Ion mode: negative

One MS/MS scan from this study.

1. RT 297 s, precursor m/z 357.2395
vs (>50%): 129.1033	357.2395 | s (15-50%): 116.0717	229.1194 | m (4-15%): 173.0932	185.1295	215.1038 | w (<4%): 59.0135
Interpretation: C18H33N2O5-; most likely C18H34N2O5 as [M-H]-. No structure assigned. Estimated probability 0.99.
Peaks: 116.0717: C5H10NO2-; 129.1033: C6H13N2O-; 173.0932: C7H13N2O3-; 185.1295: C9H17N2O2-; 215.1038: C9H15N2O4-; 229.1194: C10H17N2O4-; 357.2395: C18H33N2O5- precursor
Chance of each structure for C18H34N2O5 [M-H]-: CCCCCCCCC(O)CC(=O)NCC(=O)NC(C(=O)O)C(C)C (in silico) (0.15); CCCCCCCC(O)CC(=O)NC(C)C(=O)NC(C(=O)O)C(C)C (in silico) (0.06); not listed (0.79)
